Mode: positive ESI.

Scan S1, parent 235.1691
57.0705 / 37 "C4H9+"
60.9522 / 5
76.9834 / 5
117.9656 / 5
179.1069 / 33 "C11H15O2+"
179.1217 / 5
235.1689 / 100 "C15H23O2+ precursor"
Call: Ion C15H23O2+, likely [M+H]+ of C15H22O2; structure open. Retention 6.4 min.
Ranked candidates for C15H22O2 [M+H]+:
0.47 3,5-Ditert-butyl-4-hydroxybenzaldehyde, CC(C)(C)c1cc(C=O)cc(C(C)(C)C)c1O
0.04 3,5-Di-tert-butylsalicylaldehyde, CC(C)(C)c1cc(C=O)c(O)c(C(C)(C)C)c1
0.49 none of these

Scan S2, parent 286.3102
57.0705 / 100 "C4H9+"
71.0861 / 83 "C5H11+"
73.9080 / 6
85.1016 / 44 "C6H13+"
219.8786 / 13
219.8984 / 10
286.3101 / 79 "C18H40NO+ precursor"
Call: Ion formula C18H40NO+; adduct and structure open. Retention 5.7 min.

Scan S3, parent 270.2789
57.0706 / 64 "C4H9+"
71.0861 / 79 "C5H11+"
118.8577 / 5
123.1161 / 5 "C9H15+"
158.1538 / 60 "C9H20NO+"
205.2359 / 6
270.2791 / 100 "C17H36NO+ precursor"
Call: Ion C17H36NO+, likely [M+H]+ of C17H35NO; structure open. Retention 6.1 min.
Ranked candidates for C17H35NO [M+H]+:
0.28 N,N-bis(2-ethylhexyl)formamide, CCCCC(CC)CN(C=O)CC(CC)CCCC
0.06 N,N-dioctylformamide, CCCCCCCCN(C=O)CCCCCCCC
0.04 N-octylnonanamide, CCCCCCCCNC(=O)CCCCCCCC
0.62 none of these

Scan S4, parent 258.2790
57.0706 / 100 "C4H9+"
58.0658 / 37 "C3H8N+"
69.0704 / 6 "C5H9+"
71.0861 / 71 "C5H11+"
76.0761 / 32 "C3H10NO+"
83.0856 / 6 "C6H11+"
85.1017 / 38 "C6H13+"
222.1960 / 15
222.2177 / 8
258.2787 / 93 "C16H36NO+ precursor"
Call: Ion C16H36NO+, likely [M+H]+ of C16H35NO; structure open. Retention 6.1 min.

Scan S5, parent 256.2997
55.0548 / 3 "C4H7+"
57.0706 / 22 "C4H9+"
60.0450 / 3
62.9909 / 3
69.0704 / 4 "C5H9+"
71.0860 / 23 "C5H11+"
84.0815 / 3
138.0945 / 3
144.1743 / 21 "C9H22N+"
190.9730 / 3
222.1843 / 8
256.2992 / 100 "C17H38N+ precursor"
Call: Ion formula C17H38N+; adduct and structure open. Likely class: Organonitrogen compounds. Retention 6.0 min.

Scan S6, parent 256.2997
57.0705 / 24 "C4H9+"
71.0861 / 28 "C5H11+"
71.9136 / 2
78.0508 / 2
100.1124 / 2 "C6H14N+"
128.0625 / 2
144.1747 / 24 "C9H22N+"
212.2363 / 2
223.2016 / 5
256.2993 / 100 "C17H38N+ precursor"
Call: Ion formula C17H38N+; adduct and structure open. Likely class: Organonitrogen compounds. Retention 6.9 min.

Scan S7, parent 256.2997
57.0705 / 22 "C4H9+"
71.0860 / 22 "C5H11+"
72.0811 / 2 "C4H10N+"
100.1122 / 3 "C6H14N+"
144.1744 / 22 "C9H22N+"
222.2455 / 5
256.2992 / 100 "C17H38N+ precursor"
Call: Ion formula C17H38N+; adduct and structure open. Likely class: Organonitrogen compounds. Retention 6.4 min.

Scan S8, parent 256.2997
56.0662 / 2
57.0705 / 22 "C4H9+"
71.0384 / 2
71.0861 / 24 "C5H11+"
100.1120 / 4 "C6H14N+"
144.1743 / 20 "C9H22N+"
219.2620 / 10
256.2993 / 100 "C17H38N+ precursor"
Call: Ion formula C17H38N+; adduct and structure open. Likely class: Organonitrogen compounds. Retention 6.6 min.

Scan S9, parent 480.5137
57.0705 / 28 "C4H9+"
59.9955 / 4
62.0879 / 3
69.0705 / 4 "C5H9+"
71.0859 / 16 "C5H11+"
74.0965 / 4 "C4H12N+"
84.0812 / 6 "C5H10N+"
85.1015 / 8 "C6H13+"
134.9216 / 3
219.2320 / 4
219.2607 / 17
256.2634 / 23 "C16H34NO+"
303.3224 / 5
334.3027 / 4
480.5144 / 100 "C32H66NO+ precursor"
Call: Ion formula C32H66NO+; adduct and structure open. Retention 6.7 min.
Ranked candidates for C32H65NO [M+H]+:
0.10 N-hexadecylhexadecanamide, CCCCCCCCCCCCCCCCNC(=O)CCCCCCCCCCCCCCC
0.90 none of these

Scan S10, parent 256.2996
57.0706 / 24 "C4H9+"
71.0861 / 27 "C5H11+"
144.1745 / 22 "C9H22N+"
222.2330 / 4
223.2150 / 3
256.2995 / 100 "C17H38N+ precursor"
Call: Ion formula C17H38N+; adduct and structure open. Likely class: Organonitrogen compounds. Retention 6.7 min.

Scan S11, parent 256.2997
55.0547 / 3 "C4H7+"
57.0705 / 22 "C4H9+"
60.0449 / 3
61.9012 / 2
63.9939 / 2
69.0703 / 2 "C5H9+"
71.0859 / 22 "C5H11+"
72.0813 / 2 "C4H10N+"
144.1747 / 19 "C9H22N+"
222.2463 / 4
256.2993 / 100 "C17H38N+ precursor"
Call: Ion formula C17H38N+; adduct and structure open. Likely class: Organonitrogen compounds. Retention 6.3 min.

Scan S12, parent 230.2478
57.0705 / 100 "C4H9+"
58.0658 / 5 "C3H8N+"
71.0861 / 59 "C5H11+"
83.0858 / 4 "C6H11+"
85.1016 / 34 "C6H13+"
94.9857 / 4
148.0863 / 19
189.1130 / 6
222.9474 / 8
226.7616 / 5
230.2477 / 54 "C14H32NO+ precursor"
Call: Ion formula C14H32NO+; adduct and structure open. Retention 6.1 min.

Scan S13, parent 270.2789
57.0705 / 58 "C4H9+"
71.0861 / 71 "C5H11+"
158.1540 / 66 "C9H20NO+"
270.2787 / 100 "C17H36NO+ precursor"
Call: Ion C17H36NO+, likely [M+H]+ of C17H35NO; structure open. Retention 6.0 min.
Ranked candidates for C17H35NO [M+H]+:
0.28 N,N-bis(2-ethylhexyl)formamide, CCCCC(CC)CN(C=O)CC(CC)CCCC
0.06 N,N-dioctylformamide, CCCCCCCCN(C=O)CCCCCCCC
0.04 N-octylnonanamide, CCCCCCCCNC(=O)CCCCCCCC
0.62 none of these

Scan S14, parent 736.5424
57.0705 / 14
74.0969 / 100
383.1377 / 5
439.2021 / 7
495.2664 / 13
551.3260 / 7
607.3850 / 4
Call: Unassigned. Retention 6.1 min.

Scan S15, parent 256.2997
57.0705 / 23 "C4H9+"
63.8836 / 2
66.0481 / 2
71.0861 / 23 "C5H11+"
72.0813 / 3 "C4H10N+"
100.1123 / 2 "C6H14N+"
144.1746 / 22 "C9H22N+"
160.0153 / 2
203.1907 / 2
222.2470 / 4
223.2068 / 3
256.2995 / 100 "C17H38N+ precursor"
Call: Ion formula C17H38N+; adduct and structure open. Likely class: Organonitrogen compounds. Retention 6.7 min.

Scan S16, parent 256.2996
57.0706 / 24 "C4H9+"
71.0861 / 24 "C5H11+"
72.0814 / 3 "C4H10N+"
100.1124 / 3 "C6H14N+"
102.9905 / 2
144.1745 / 17 "C9H22N+"
222.2465 / 6
248.8798 / 2
256.2993 / 100 "C17H38N+ precursor"
Call: Ion formula C17H38N+; adduct and structure open. Likely class: Organonitrogen compounds. Retention 6.5 min.

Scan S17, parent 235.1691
57.0705 / 43 "C4H9+"
89.0200 / 3
124.1252 / 3
179.1064 / 34 "C11H15O2+"
219.0327 / 18
235.1688 / 100 "C15H23O2+ precursor"
Call: Ion C15H23O2+, likely [M+H]+ of C15H22O2; structure open. Retention 6.3 min.
Ranked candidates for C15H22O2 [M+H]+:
0.34 3,5-Ditert-butyl-4-hydroxybenzaldehyde, CC(C)(C)c1cc(C=O)cc(C(C)(C)C)c1O
0.05 3,5-Di-tert-butylsalicylaldehyde, CC(C)(C)c1cc(C=O)c(O)c(C(C)(C)C)c1
0.61 none of these

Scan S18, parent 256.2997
53.0029 / 2
57.0705 / 22 "C4H9+"
71.0860 / 24 "C5H11+"
72.0814 / 2 "C4H10N+"
100.1120 / 4 "C6H14N+"
144.1748 / 20 "C9H22N+"
223.2023 / 2
223.2245 / 3
256.2994 / 100 "C17H38N+ precursor"
Call: Ion formula C17H38N+; adduct and structure open. Likely class: Organonitrogen compounds. Retention 6.8 min.

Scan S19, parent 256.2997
55.0548 / 3 "C4H7+"
57.0705 / 23 "C4H9+"
60.0450 / 3
63.0306 / 2
69.0704 / 4 "C5H9+"
70.0654 / 2
71.0861 / 25 "C5H11+"
83.0856 / 2 "C6H11+"
100.1120 / 4 "C6H14N+"
144.1744 / 20 "C9H22N+"
223.2147 / 4
236.9723 / 2
256.2992 / 100 "C17H38N+ precursor"
Call: Ion formula C17H38N+; adduct and structure open. Likely class: Organonitrogen compounds. Retention 6.1 min.

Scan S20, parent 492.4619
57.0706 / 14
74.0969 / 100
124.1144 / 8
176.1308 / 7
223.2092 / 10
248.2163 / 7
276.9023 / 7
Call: Unknown. Retention 6.2 min.

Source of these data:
Instrument: Q Exactive HF
Study design: Non-targeted metabolomics compares Pseudomonas donghuensis SVBP6 wild type with a mutant strain, sampled at different growth phases, to find a fungistatic metabolite. Medium-only controls and blanks are included.
Run type: blank
Data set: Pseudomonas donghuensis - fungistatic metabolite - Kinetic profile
Tags: Natural compounds, rhizobacteria, Membrane protein
Accession: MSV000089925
